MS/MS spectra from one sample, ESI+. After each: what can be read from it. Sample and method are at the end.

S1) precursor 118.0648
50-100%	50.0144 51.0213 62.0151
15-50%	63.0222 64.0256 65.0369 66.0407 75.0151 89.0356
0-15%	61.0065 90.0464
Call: Composition C8H8N+; not identified further. Likely class: Indoles and derivatives. (p = 1.00). Retention time: 85 s.

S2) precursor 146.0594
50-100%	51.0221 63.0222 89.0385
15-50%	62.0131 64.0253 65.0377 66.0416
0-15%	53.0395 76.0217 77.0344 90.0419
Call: Composition C9H8NO+; not identified further. Likely class: Indoles and derivatives. (p = 1.00). Retention time: 86 s.

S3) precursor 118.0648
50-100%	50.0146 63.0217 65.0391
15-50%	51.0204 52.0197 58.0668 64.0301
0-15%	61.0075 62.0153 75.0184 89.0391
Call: Assigned ions: 89.0391 C7H5+, 65.0391 C5H5+, 63.0217 C5H3+. Composition C8H8N+; not identified further. Likely class: Indoles and derivatives. (p = 1.00). Retention time: 86 s.

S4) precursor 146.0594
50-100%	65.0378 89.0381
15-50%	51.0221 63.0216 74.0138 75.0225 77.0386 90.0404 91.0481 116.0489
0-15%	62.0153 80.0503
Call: Composition C9H8NO+; not identified further. (p = 1.00). Retention time: 86 s.

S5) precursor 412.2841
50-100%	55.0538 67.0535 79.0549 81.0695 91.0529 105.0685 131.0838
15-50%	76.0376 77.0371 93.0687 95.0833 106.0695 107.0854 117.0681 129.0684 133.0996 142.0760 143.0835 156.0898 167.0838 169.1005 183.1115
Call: Best ion formula, uncertain: C26H38NO3+. Another ion of the same compound would help confirm this. (p = 0.79). Retention time: 99 s.

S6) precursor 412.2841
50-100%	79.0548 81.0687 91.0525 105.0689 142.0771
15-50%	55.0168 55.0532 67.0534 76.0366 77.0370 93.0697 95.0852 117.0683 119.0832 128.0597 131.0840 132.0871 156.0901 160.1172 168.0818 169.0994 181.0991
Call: Best ion formula, uncertain: C26H38NO3+. Another ion of the same compound would help confirm this. (p = 0.78). Retention time: 100 s.

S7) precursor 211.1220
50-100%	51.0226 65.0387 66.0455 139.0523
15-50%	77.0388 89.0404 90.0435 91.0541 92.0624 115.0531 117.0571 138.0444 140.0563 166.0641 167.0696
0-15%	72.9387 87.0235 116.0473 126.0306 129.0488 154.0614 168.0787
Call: Ion C14H15N2+, likely [M+H]+ of C14H14N2; structure open. (p = 0.85). Retention time: 108 s.
Chance of each structure for C14H14N2 [M+H]+: N,N-diphenylaziridin-1-amine, c1ccc(N(c2ccccc2)N2CC2)cc1: 0.07; 2-ethenyl-1,1-diphenylhydrazine, C=CNN(c1ccccc1)c1ccccc1: 0.05; other: 0.88

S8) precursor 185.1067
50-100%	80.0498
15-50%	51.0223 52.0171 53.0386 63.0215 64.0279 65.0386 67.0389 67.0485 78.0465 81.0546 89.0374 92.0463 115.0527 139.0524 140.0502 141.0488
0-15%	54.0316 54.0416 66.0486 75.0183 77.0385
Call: Ion C12H13N2+, likely [M+H]+ of C12H12N2; structure open. (p = 0.96). Retention time: 109 s.

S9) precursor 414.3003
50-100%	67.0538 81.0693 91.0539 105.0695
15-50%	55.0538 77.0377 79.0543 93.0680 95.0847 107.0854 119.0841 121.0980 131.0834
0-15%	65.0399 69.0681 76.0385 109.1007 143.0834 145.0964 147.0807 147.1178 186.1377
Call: Fragment formulas: 105.0695 C8H9+, 91.0539 C7H7+. Composition C26H40NO3+; not identified further. (p = 0.95). Retention time: 113 s.

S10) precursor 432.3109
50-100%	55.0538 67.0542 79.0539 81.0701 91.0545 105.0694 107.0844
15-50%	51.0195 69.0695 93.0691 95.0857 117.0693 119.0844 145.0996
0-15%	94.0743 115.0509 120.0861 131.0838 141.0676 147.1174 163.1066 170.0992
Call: Composition C26H42NO4+; not identified further. (p = 0.94). Retention time: 113 s.

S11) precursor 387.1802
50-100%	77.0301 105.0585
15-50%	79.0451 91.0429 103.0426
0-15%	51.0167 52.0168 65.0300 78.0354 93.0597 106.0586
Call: No confident match or formula. Retention time: 117 s.

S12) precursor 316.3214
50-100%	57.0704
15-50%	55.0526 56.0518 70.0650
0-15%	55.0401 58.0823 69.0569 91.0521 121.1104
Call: Composition C19H42NO2+; not identified further. (p = 1.00). Retention time: 133 s.

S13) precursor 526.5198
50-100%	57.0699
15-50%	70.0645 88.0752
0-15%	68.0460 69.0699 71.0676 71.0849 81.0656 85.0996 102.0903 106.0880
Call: Composition C33H68NO3+; not identified further. (p = 0.96). Retention time: 144 s.

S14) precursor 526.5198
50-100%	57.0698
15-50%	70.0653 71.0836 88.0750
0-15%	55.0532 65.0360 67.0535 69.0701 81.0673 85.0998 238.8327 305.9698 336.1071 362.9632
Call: Composition C33H68NO3+; not identified further. (p = 0.96). Retention time: 145 s.

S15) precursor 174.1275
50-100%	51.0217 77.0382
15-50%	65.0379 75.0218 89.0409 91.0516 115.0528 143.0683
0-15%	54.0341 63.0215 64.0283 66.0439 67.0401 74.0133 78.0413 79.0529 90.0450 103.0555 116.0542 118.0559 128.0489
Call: Peaks explained: 77.0382 C6H5+, 51.0217 C4H3+. Composition C12H16N+; not identified further. (p = 1.00). Retention time: 148 s.

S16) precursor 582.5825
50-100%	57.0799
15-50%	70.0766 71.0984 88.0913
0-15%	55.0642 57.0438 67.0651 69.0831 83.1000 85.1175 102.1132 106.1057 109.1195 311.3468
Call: No confident match or formula. Retention time: 150 s.

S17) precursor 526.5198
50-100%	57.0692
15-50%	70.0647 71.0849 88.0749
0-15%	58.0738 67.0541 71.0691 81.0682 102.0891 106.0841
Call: Composition C33H68NO3+; not identified further. (p = 0.96). Retention time: 152 s.

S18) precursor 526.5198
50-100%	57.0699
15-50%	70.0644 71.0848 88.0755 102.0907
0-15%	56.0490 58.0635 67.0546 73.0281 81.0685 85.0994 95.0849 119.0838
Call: Composition C33H68NO3+; not identified further. (p = 0.96). Retention time: 153 s.

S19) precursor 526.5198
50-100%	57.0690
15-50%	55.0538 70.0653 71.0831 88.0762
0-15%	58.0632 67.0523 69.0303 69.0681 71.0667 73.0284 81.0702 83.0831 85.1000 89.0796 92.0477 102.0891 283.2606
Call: Composition C33H68NO3+; not identified further. (p = 0.96). Retention time: 153 s.

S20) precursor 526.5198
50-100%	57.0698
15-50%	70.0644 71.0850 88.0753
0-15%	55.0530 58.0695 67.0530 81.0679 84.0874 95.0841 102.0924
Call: Composition C33H68NO3+; not identified further. (p = 0.96). Retention time: 154 s.

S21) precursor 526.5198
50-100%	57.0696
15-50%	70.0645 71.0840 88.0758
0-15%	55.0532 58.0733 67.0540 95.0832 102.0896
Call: Composition C33H68NO3+; not identified further. (p = 0.96). Retention time: 156 s.

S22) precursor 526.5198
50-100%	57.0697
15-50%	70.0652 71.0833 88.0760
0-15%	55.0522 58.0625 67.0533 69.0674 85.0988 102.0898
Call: Composition C33H68NO3+; not identified further. (p = 0.96). Retention time: 158 s.

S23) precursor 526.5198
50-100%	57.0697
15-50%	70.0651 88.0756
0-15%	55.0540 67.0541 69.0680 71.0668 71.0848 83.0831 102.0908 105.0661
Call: Peaks explained: 71.0848 C5H11+, 69.0680 C5H9+, 67.0541 C5H7+, 57.0697 C4H9+, 55.0540 C4H7+. Composition C33H68NO3+; not identified further. (p = 0.96). Retention time: 159 s.

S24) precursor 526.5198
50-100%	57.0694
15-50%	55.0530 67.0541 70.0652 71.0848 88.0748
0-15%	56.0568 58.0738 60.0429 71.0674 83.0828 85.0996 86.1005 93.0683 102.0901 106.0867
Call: Composition C33H68NO3+; not identified further. (p = 0.96). Retention time: 160 s.

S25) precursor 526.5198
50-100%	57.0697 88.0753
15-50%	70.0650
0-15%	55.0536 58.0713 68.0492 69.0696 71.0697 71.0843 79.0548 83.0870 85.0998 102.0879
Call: Composition C33H68NO3+; not identified further. (p = 0.96). Retention time: 161 s.

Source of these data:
Sample origin: Antarctic bacteria
Acquired on: Agilent QTOF
Medium: CGA
Treatment: lipopolysaccharide (LPS)
Project: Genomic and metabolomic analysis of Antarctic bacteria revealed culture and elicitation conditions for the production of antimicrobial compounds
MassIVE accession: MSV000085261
